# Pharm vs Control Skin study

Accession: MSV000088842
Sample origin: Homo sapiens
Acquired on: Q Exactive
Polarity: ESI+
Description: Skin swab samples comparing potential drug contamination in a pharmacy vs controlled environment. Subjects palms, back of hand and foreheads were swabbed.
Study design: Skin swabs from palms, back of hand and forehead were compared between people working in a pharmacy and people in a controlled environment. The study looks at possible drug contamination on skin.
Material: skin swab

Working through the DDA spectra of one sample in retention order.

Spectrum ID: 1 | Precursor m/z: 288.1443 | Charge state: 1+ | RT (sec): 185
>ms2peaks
71.0495 ... 164 "C4H7O+"
95.0856 ... 36
97.0649 ... 40
98.0364 ... 30
99.0442 ... 999 "C5H7O2+"
125.0600 ... 31
133.1014 ... 35
155.1069 ... 70 "C9H15O2+"
235.1341 ... 30
271.1181 ... 906 "C13H19O6+ (NH3 lost)"
Interpretation: Ion C13H22NO6+, likely [M+NH4]+ of C13H18O6; structure open.

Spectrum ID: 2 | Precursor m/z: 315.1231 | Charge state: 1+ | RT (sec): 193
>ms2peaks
81.0702 ... 280 "C6H9+"
97.0649 ... 103 "C6H9O+"
97.1013 ... 219 "C7H13+"
99.0441 ... 94 "C5H7O2+"
107.0490 ... 170 "C7H7O+"
107.0857 ... 126 "C8H11+"
109.0649 ... 702 "C7H9O+"
111.0806 ... 294 "C7H11O+"
121.0286 ... 344 "C7H5O2+"
125.0962 ... 334 "C8H13O+"
127.0754 ... 134 "C7H11O2+"
137.0598 ... 113 "C8H9O2+"
161.0600 ... 464 "C10H9O2+"
189.1123 ... 261
191.0706 ... 126 "C11H11O3+"
195.0800 ... 113 "C14H11O+"
223.0755 ... 197 "C15H11O2+ (C3H8O3 lost)"
251.0707 ... 112 "C16H11O3+ (C2H8O2 lost)"
255.1011 ... 324 "C16H15O3+ (C2H4O2 lost)"
265.0870 ... 127 "C17H13O3+ (CH6O2 lost)"
283.0964 ... 999 "C17H15O4+ (CH4O lost)"
315.1229 ... 626 "precursor"
Interpretation: Ion formula C18H19O5+; adduct and structure open.

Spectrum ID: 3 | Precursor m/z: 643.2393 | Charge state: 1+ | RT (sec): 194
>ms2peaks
145.0654 ... 83 "C10H9O+"
167.0705 ... 999 "C9H11O3+"
173.0606 ... 225 "C11H9O2+"
174.9729 ... 34
181.0497 ... 358 "C9H9O4+"
181.9551 ... 46
191.0708 ... 93 "C11H11O3+"
205.0868 ... 97 "C12H13O3+"
214.9807 ... 36
233.0825 ... 101
235.0979 ... 123
385.1310 ... 74
387.1456 ... 128
417.1543 ... 325 "C22H25O8+"
Interpretation: Ion C33H39O13+, likely [M+H]+ of C33H38O13; structure open.

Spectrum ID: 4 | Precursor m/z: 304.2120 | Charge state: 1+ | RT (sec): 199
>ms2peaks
71.0496 ... 46 "C4H7O+"
95.0495 ... 75 "C6H7O+"
99.0443 ... 186 "C5H7O2+"
107.0858 ... 46 "C8H11+"
119.0860 ... 66 "C9H11+"
123.0806 ... 170
127.1122 ... 138 "C8H15O+"
137.0601 ... 112 "C8H9O2+"
137.0965 ... 106 "C9H13O+"
138.0637 ... 97
145.1012 ... 63 "C11H13+"
155.1070 ... 90 "C9H15O2+"
163.1127 ... 47 "C11H15O+"
165.0913 ... 144 "C10H13O2+"
171.1016 ... 79 "C9H15O3+"
183.1019 ... 957
189.1126 ... 43 "C9H17O4+"
209.1183 ... 45 "C12H17O3+ (C3H13NO2 lost)"
233.1538 ... 317 "C15H21O2+ (H9NO3 lost)"
251.1287 ... 122
251.1649 ... 182 "C15H23O3+ (2 H2O + NH3 lost)"
269.1753 ... 999 "C15H25O4+ (H2O + NH3 lost)"
Interpretation: Ion C15H30NO5+, likely [M+NH4]+ of C15H26O5; structure open.

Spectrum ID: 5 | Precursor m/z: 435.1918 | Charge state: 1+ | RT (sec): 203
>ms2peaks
95.0859 ... 151 "C7H11+"
107.0493 ... 942 "C7H7O+"
109.0651 ... 163 "C7H9O+"
111.0805 ... 143 "C7H11O+"
121.0399 ... 999 "C6H5N2O+"
121.0652 ... 194 "C8H9O+"
125.0963 ... 381 "C8H13O+"
133.0651 ... 341 "C9H9O+"
135.0805 ... 149 "C9H11O+"
137.0600 ... 295 "C8H9O2+"
149.0597 ... 201 "C9H9O2+"
167.0706 ... 508 "C9H11O3+"
177.0553 ... 232 "C10H9O3+"
181.0500 ... 285 "C9H9O4+"
181.0855 ... 147 "C10H13O3+"
189.1125 ... 235 "C9H17O4+"
209.0817 ... 223 "C11H13O4+"
227.1288 ... 264 "C12H19O4+"
233.0811 ... 173 "C13H13O4+"
245.1388 ... 793
417.1841 ... 397
435.1894 ... 286 "precursor"
Interpretation: Ion formula probably C25H27N2O5+.

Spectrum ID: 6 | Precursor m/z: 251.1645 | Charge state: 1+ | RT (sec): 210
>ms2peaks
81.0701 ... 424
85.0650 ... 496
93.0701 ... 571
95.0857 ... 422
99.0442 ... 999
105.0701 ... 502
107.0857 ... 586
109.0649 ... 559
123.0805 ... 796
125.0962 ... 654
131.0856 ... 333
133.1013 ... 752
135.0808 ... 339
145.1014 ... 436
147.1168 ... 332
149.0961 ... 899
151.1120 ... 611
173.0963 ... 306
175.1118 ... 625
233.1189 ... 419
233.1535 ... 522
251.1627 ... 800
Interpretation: No annotation.

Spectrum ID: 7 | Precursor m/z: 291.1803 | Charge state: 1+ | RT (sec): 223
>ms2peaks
55.0548 ... 110 "C4H7+"
67.0547 ... 107 "C5H7+"
79.0546 ... 113 "C6H7+"
81.0702 ... 100 "C6H9+"
83.0493 ... 134 "C5H7O+"
83.0859 ... 149 "C6H11+"
93.0699 ... 169 "C7H9+"
97.1013 ... 553 "C7H13+"
107.0857 ... 347 "C8H11+"
109.1014 ... 83 "C8H13+"
125.0963 ... 999 "C8H13O+"
135.0807 ... 342 "C9H11O+"
145.1012 ... 93 "C11H13+"
153.0913 ... 323 "C9H13O2+"
163.1119 ... 95 "C11H15O+"
171.1019 ... 137 "C9H15O3+"
189.1124 ... 328 "C9H17O4+"
205.1227 ... 82 "C13H17O2+ (CH10O4 lost)"
217.1435 ... 548 "C11H21O4+ (C3H6O2 lost)"
227.1279 ... 271 "C12H19O4+ (C2H8O2 lost)"
245.1380 ... 82 "C12H21O5+ (C2H6O lost)"
273.1689 ... 451
Interpretation: Ion C14H27O6+, likely [M+H]+ of C14H26O6; structure open.
Possible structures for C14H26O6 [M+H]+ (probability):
  18% 9-O-(2,3-dihydroxypropyl) 1-O-ethyl nonanedioate, CCOC(=O)CCCCCCCC(=O)OCC(O)CO (in silico)
  82% none of these

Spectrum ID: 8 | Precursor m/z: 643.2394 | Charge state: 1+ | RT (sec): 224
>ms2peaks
81.0339 ... 55 "C5H5O+"
131.0493 ... 93 "C9H7O+"
145.0649 ... 56 "C10H9O+"
153.0542 ... 61 "C8H9O3+"
163.0761 ... 93 "C10H11O2+"
165.0544 ... 56 "C9H9O3+"
167.0705 ... 862 "C9H11O3+"
173.0602 ... 143 "C11H9O2+"
181.0498 ... 999 "C9H9O4+"
191.0703 ... 976 "C11H11O3+"
193.0497 ... 74 "C10H9O4+"
205.0867 ... 65 "C12H13O3+"
208.0724 ... 58
219.1022 ... 86 "C13H15O3+"
225.0762 ... 135 "C11H13O5+"
233.0810 ... 119 "C13H13O4+"
235.0970 ... 151 "C13H15O4+"
263.0911 ... 146 "C14H15O5+"
267.1014 ... 55 "C17H15O3+"
325.1055 ... 57
357.1371 ... 56
417.1564 ... 217
Interpretation: Ion C33H39O13+, likely [M+H]+ of C33H38O13; structure open.

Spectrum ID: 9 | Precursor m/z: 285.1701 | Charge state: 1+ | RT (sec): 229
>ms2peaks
81.0338 ... 864 "C5H5O+"
81.0701 ... 273 "C6H9+"
83.0858 ... 474 "C6H11+"
95.0495 ... 287 "C6H7O+"
95.0856 ... 261 "C7H11+"
105.0699 ... 207 "C8H9+"
107.0856 ... 217 "C8H11+"
109.0650 ... 232 "C7H9O+"
111.0806 ... 264 "C7H11O+"
119.0861 ... 201 "C9H11+"
121.0653 ... 292 "C8H9O+"
123.0807 ... 205
133.1011 ... 211 "C10H13+"
147.1170 ... 390 "C11H15+"
157.1021 ... 208 "C12H13+"
175.1125 ... 341 "C12H15O+"
193.1224 ... 999 "C12H17O2+ (C3H8O3 lost)"
207.1384 ... 322 "C13H19O2+ (C2H6O3 lost)"
211.1334 ... 343 "C12H19O3+ (C3H6O2 lost)"
253.0860 ... 435
267.1599 ... 276 "C15H23O4+ (H2O lost)"
285.1704 ... 402 "precursor"
Interpretation: Ion formula C15H25O5+; adduct and structure open.

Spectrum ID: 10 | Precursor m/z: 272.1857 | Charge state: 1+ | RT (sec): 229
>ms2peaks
50.0257 ... 50
55.0548 ... 75 "C4H7+"
55.9713 ... 49
66.0040 ... 63
72.0812 ... 389 "C4H10N+"
85.0288 ... 105 "C4H5O2+"
91.0540 ... 65 "C7H7+"
93.0703 ... 125 "C7H9+"
95.0856 ... 439 "C7H11+"
109.1014 ... 192 "C8H13+"
118.0864 ... 241 "C5H12NO2+"
119.0857 ... 198 "C9H11+"
137.0961 ... 288 "C9H13O+"
155.1067 ... 999 "C9H15O2+"
166.0730 ... 95
184.0841 ... 103
212.0805 ... 144
266.8052 ... 63
Interpretation: Ion C14H26NO4+, likely [M+H]+ of C14H25NO4; structure open.

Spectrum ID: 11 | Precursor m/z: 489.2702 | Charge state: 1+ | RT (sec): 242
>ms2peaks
83.0855 ... 94 "C6H11+"
95.0858 ... 106 "C7H11+"
97.1014 ... 222 "C7H13+"
107.0854 ... 114 "C8H11+"
109.1013 ... 93 "C8H13+"
111.0442 ... 153 "C6H7O2+"
121.1015 ... 129 "C9H13+"
125.0960 ... 355 "C8H13O+"
135.1168 ... 89 "C10H15+"
139.1116 ... 103 "C9H15O+"
153.1266 ... 93
163.1122 ... 223 "C11H15O+"
167.0709 ... 94 "C9H11O3+"
181.1226 ... 159 "C11H17O2+"
189.1122 ... 293 "C9H17O4+"
191.1070 ... 153 "C12H15O2+"
227.1280 ... 999 "C12H19O4+"
245.1387 ... 613 "C12H21O5+"
283.1545 ... 171 "C15H23O5+"
301.1642 ... 145 "C15H25O6+"
313.9385 ... 78
471.2575 ... 126
Interpretation: Ion formula C24H41O10+; adduct and structure open.

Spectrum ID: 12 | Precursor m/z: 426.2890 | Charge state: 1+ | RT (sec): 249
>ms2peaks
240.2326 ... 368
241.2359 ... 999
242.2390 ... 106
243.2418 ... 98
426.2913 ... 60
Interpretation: Unassigned.

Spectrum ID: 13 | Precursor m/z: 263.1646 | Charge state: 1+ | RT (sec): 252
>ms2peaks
79.0546 ... 128 "C6H7+"
95.0494 ... 282 "C6H7O+"
99.0442 ... 464 "C5H7O2+"
105.0702 ... 135 "C8H9+"
107.0498 ... 209 "C7H7O+"
107.0858 ... 150 "C8H11+"
109.0654 ... 180 "C7H9O+"
121.0653 ... 115 "C8H9O+"
121.1018 ... 110 "C9H13+"
123.0442 ... 338 "C7H7O2+"
133.0650 ... 450 "C9H9O+"
135.0809 ... 126 "C9H11O+"
137.0605 ... 140 "C8H9O2+"
145.1022 ... 225 "C11H13+"
149.0606 ... 130 "C9H9O2+"
151.0754 ... 525 "C9H11O2+"
163.1118 ... 999 "C11H15O+"
175.0760 ... 140 "C11H11O2+ (C5H12O lost)"
185.1325 ... 147 "C14H17+ (C2H6O3 lost)"
193.0863 ... 831 "C11H13O3+ (C5H10 lost)"
205.1238 ... 181
263.1629 ... 384 "precursor"
Interpretation: Ion formula C16H23O3+; adduct and structure open.

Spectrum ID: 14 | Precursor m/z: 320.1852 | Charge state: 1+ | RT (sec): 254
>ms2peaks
71.0860 ... 78 "C5H11+"
81.0703 ... 107 "C6H9+"
83.0862 ... 51 "C6H11+"
85.0284 ... 57 "C4H5O2+"
93.0702 ... 106 "C7H9+"
95.0857 ... 350 "C7H11+"
99.0446 ... 80 "C5H7O2+"
99.0806 ... 54 "C6H11O+"
109.1015 ... 250 "C8H13+"
113.0600 ... 65 "C6H9O2+"
119.0857 ... 197 "C9H11+"
120.0809 ... 482 "C8H10N+"
137.0963 ... 267 "C9H13O+"
155.1068 ... 999 "C9H15O2+"
166.0864 ... 428 "C9H12NO2+"
173.1174 ... 93 "C9H17O3+"
285.2069 ... 110
302.1770 ... 72
Interpretation: Ion C18H26NO4+, likely [M+H]+ of C18H25NO4; structure open.

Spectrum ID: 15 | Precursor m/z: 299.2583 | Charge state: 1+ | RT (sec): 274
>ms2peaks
55.0549 ... 308
57.0704 ... 337 "C4H9+"
67.0546 ... 292 "C5H7+"
69.0703 ... 858 "C5H9+"
71.0859 ... 442 "C5H11+"
81.0701 ... 559 "C6H9+"
83.0858 ... 904 "C6H11+"
93.0700 ... 357 "C7H9+"
95.0856 ... 572 "C7H11+"
97.1013 ... 999 "C7H13+"
99.0805 ... 396 "C6H11O+"
107.0493 ... 225
107.0858 ... 272 "C8H11+"
109.1014 ... 329 "C8H13+"
111.1170 ... 418 "C8H15+"
119.0857 ... 254 "C9H11+"
125.0961 ... 227 "C8H13O+"
133.1016 ... 255 "C10H13+"
147.1172 ... 252 "C11H15+"
235.1696 ... 359
245.2264 ... 347 "C18H29+ (3 H2O lost)"
263.2375 ... 270 "C18H31O+ (2 H2O lost)"
Interpretation: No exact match. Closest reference: FA 18:2 ([M+H]+ 281.2475), shifted by +18.0106 (+H2O). Ion formula C18H35O3+. Likely change: water added: a hydrated form, or a less dehydrated ion of the same compound. The formula is firmer than the structure.

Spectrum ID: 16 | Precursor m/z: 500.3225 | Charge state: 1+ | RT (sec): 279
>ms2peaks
89.0600 ... 108 "C4H9O2+"
93.0700 ... 80 "C7H9+"
95.0860 ... 104 "C7H11+"
99.0444 ... 126 "C5H7O2+"
109.1014 ... 130 "C8H13+"
111.0809 ... 90 "C7H11O+"
125.0601 ... 72 "C7H9O2+"
125.0967 ... 137 "C8H13O+"
133.1015 ... 121 "C10H13+"
137.0972 ... 86 "C9H13O+"
149.0966 ... 81 "C10H13O+"
151.1122 ... 157 "C10H15O+"
153.0916 ... 181 "C9H13O2+"
165.0909 ... 251 "C10H13O2+"
167.1068 ... 212 "C10H15O2+"
183.1018 ... 999 "C10H15O3+"
195.1018 ... 445 "C11H15O3+"
209.1186 ... 142
213.1122 ... 220 "C11H17O4+"
259.1715 ... 131
277.1797 ... 330 "C17H25O3+"
295.1906 ... 567 "C17H27O4+"
Interpretation: Ion C26H46NO8+, likely [M+NH4]+ of C26H42O8; structure open.

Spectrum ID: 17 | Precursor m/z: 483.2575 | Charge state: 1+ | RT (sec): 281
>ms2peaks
50.9116 ... 43
57.0340 ... 351 "C3H5O+"
59.0498 ... 116 "C3H7O+"
81.0703 ... 89 "C6H9+"
83.0858 ... 65 "C6H11+"
89.0601 ... 61 "C4H9O2+"
97.1013 ... 96 "C7H13+"
99.0805 ... 93 "C6H11O+"
99.0986 ... 50
107.0860 ... 58 "C8H11+"
109.1013 ... 74 "C8H13+"
120.0786 ... 52
125.0964 ... 142 "C8H13O+"
135.0807 ... 69 "C9H11O+"
171.1019 ... 89 "C9H15O3+"
189.1122 ... 87 "C9H17O4+"
211.0936 ... 122 "C9H16NaO4+"
239.1254 ... 523 "C11H20NaO4+"
267.1196 ... 116
295.1526 ... 223 "C14H24NaO5+"
334.9138 ... 57
483.2567 ... 999 "precursor"
Interpretation: Ion C23H40NaO9+, likely [M+Na]+ of C23H40O9; structure open.
Possible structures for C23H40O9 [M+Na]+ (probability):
  7% CCOC(=O)CCCCCCCC(=O)OCC(CO)OC(=O)CCCCCCCC(=O)O (in silico)
  3% CCOC(=O)CCCCCCCC(=O)OCC(O)COC(=O)CCCCCCCC(=O)O (in silico)
  90% none of these

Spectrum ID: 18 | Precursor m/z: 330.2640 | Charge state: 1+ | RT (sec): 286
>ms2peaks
55.0548 ... 314 "C4H7+"
67.0546 ... 704 "C5H7+"
69.0703 ... 434 "C5H9+"
71.0862 ... 232 "C5H11+"
79.0544 ... 408 "C6H7+"
81.0702 ... 999 "C6H9+"
83.0857 ... 403 "C6H11+"
93.0701 ... 639 "C7H9+"
95.0856 ... 709 "C7H11+"
97.1015 ... 260 "C7H13+"
107.0857 ... 402 "C8H11+"
109.1012 ... 697 "C8H13+"
119.0856 ... 359 "C9H11+"
121.1013 ... 408 "C9H13+"
123.1174 ... 228 "C9H15+"
133.1015 ... 247 "C10H13+"
135.1168 ... 300 "C10H15+"
139.1116 ... 558 "C9H15O+"
155.1064 ... 339 "C9H15O2+"
173.1175 ... 474 "C9H17O3+"
277.2167 ... 684 "C18H29O2+ (2 H2O + NH3 lost)"
295.2272 ... 292 "C18H31O3+ (H2O + NH3 lost)"
Interpretation: Ion formula C18H36NO4+; adduct and structure open.

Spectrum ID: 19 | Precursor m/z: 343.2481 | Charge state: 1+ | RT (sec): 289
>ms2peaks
55.0548 ... 277 "C4H7+"
57.0704 ... 999 "C4H9+"
67.0547 ... 225 "C5H7+"
69.0340 ... 62 "C4H5O+"
69.0706 ... 134 "C5H9+"
79.0546 ... 209 "C6H7+"
81.0702 ... 189 "C6H9+"
83.0857 ... 234 "C6H11+"
93.0701 ... 81 "C7H9+"
95.0861 ... 101 "C7H11+"
97.1013 ... 513 "C7H13+"
107.0858 ... 241 "C8H11+"
109.1012 ... 256 "C8H13+"
121.1017 ... 71 "C9H13+"
123.0813 ... 64
123.1173 ... 72 "C9H15+"
125.0962 ... 460 "C8H13O+"
127.1118 ... 648 "C8H15O+"
155.1070 ... 75 "C9H15O2+"
199.1338 ... 61 "C11H19O3+"
201.1492 ... 59 "C11H21O3+"
343.2488 ... 402 "precursor"
Interpretation: Ion formula C19H35O5+; adduct and structure open.

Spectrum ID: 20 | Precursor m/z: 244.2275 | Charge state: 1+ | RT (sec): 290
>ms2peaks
57.0705 ... 91 "C4H9+"
62.0605 ... 999 "C2H8NO+"
67.0546 ... 57 "C5H7+"
71.0860 ... 224 "C5H11+"
72.0894 ... 100
81.0700 ... 63 "C6H9+"
83.0855 ... 50 "C6H11+"
85.1015 ... 56 "C6H13+"
95.0854 ... 151 "C7H11+"
96.0891 ... 50
97.1011 ... 60 "C7H13+"
99.0806 ... 122 "C6H11O+"
100.0839 ... 98
109.1012 ... 70 "C8H13+"
180.1823 ... 67
190.1670 ... 75
227.2011 ... 217 "C14H27O2+ (NH3 lost)"
244.2276 ... 124 "precursor"
Interpretation: Lipid: NAE 12:0 (C14H29NO2, [M+H]+).

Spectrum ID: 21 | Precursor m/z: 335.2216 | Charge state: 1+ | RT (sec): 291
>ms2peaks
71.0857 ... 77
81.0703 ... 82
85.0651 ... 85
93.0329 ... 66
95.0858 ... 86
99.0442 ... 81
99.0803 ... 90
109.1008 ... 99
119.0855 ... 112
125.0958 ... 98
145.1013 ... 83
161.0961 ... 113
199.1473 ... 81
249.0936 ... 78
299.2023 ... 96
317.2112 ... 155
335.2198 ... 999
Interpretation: Unknown.

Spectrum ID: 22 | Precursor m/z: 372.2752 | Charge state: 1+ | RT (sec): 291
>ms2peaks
55.0184 ... 73 "C3H3O+"
55.0548 ... 82 "C4H7+"
56.9377 ... 42
59.0496 ... 49 "C3H7O+"
61.9939 ... 39
67.0547 ... 84 "C5H7+"
81.0701 ... 64 "C6H9+"
83.0855 ... 66 "C6H11+"
87.8871 ... 45
91.0543 ... 185 "C7H7+"
93.0701 ... 999 "C7H9+"
95.0493 ... 72 "C6H7O+"
109.1013 ... 72 "C8H13+"
110.1048 ... 62
111.0809 ... 237 "C7H11O+"
125.0961 ... 102 "C8H13O+"
129.1252 ... 48
143.1079 ... 60
176.8299 ... 45
269.2664 ... 150
278.1764 ... 52
330.9071 ... 49
Interpretation: Ion C20H38NO5+, likely [M+NH4]+ of C20H34O5; structure open.

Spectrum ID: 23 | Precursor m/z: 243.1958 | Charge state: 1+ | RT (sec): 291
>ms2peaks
55.0548 ... 148 "C4H7+"
59.0497 ... 320 "C3H7O+"
67.0546 ... 136 "C5H7+"
69.0703 ... 180 "C5H9+"
71.0859 ... 999 "C5H11+"
81.0702 ... 333 "C6H9+"
83.0858 ... 235 "C6H11+"
93.0702 ... 136 "C7H9+"
95.0857 ... 596 "C7H11+"
97.1013 ... 244 "C7H13+"
99.0806 ... 841 "C6H11O+"
107.0857 ... 131 "C8H11+"
109.1013 ... 392 "C8H13+"
119.0858 ... 122 "C9H11+"
123.0806 ... 317
123.1171 ... 181 "C9H15+"
133.1016 ... 168 "C10H13+"
141.0916 ... 100 "C8H13O2+"
151.0759 ... 170
189.1639 ... 328 "C14H21+ (3 H2O lost)"
207.1743 ... 187 "C14H23O+ (2 H2O lost)"
243.1956 ... 116 "precursor"
Interpretation: Ion C14H27O3+, likely [M+H]+ of C14H26O3; structure open.
Possible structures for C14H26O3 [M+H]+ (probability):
  41% 9-oxotetradecanoic acid, CCCCCC(=O)CCCCCCCC(=O)O
  59% none of these

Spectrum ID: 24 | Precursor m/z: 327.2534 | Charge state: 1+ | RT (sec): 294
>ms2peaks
55.0548 ... 163 "C4H7+"
57.0704 ... 210 "C4H9+"
67.0546 ... 274 "C5H7+"
69.0703 ... 618 "C5H9+"
71.0496 ... 218 "C4H7O+"
71.0859 ... 209 "C5H11+"
81.0702 ... 752 "C6H9+"
83.0857 ... 739 "C6H11+"
93.0698 ... 176 "C7H9+"
95.0856 ... 999 "C7H11+"
97.1012 ... 440 "C7H13+"
107.0855 ... 186 "C8H11+"
109.1012 ... 659 "C8H13+"
111.1170 ... 270 "C8H15+"
123.1170 ... 274 "C9H15+"
125.0964 ... 184 "C8H13O+"
133.1013 ... 156
135.1168 ... 318 "C10H15+"
137.1327 ... 185 "C10H17+"
271.2280 ... 381
313.9680 ... 184
327.2534 ... 622 "precursor"
Interpretation: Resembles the [M+H-H2O]+ spectrum of MG 16:1 (m/z 311.2581); the precursor differs by +O. Ion formula C19H35O4+. Reads as an extra oxygen (hydroxylated or oxidized form). The formula is firmer than the structure.

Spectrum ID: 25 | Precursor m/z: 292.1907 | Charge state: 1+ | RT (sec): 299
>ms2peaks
59.0569 ... 42
71.0859 ... 101 "C5H11+"
99.0803 ... 104 "C6H11O+"
107.0850 ... 54 "C8H11+"
122.0966 ... 468 "C8H12N+"
132.0812 ... 135 "C9H10N+"
134.0970 ... 67 "C9H12N+"
156.2051 ... 51
158.0966 ... 98 "C11H12N+"
160.0758 ... 453 "C10H10NO+"
178.0865 ... 622 "C10H12NO2+"
183.1386 ... 172 "C11H19O2+"
211.1332 ... 89 "C12H19O3+ (C5H7N lost)"
246.1851 ... 136 "C16H24NO+ (CH2O2 lost)"
256.1705 ... 121 "C17H22NO+ (2 H2O lost)"
274.1798 ... 590 "C17H24NO2+ (H2O lost)"
292.1918 ... 999 "precursor"
Interpretation: Ion C17H26NO3+, likely [M+H]+ of C17H25NO3; structure open.
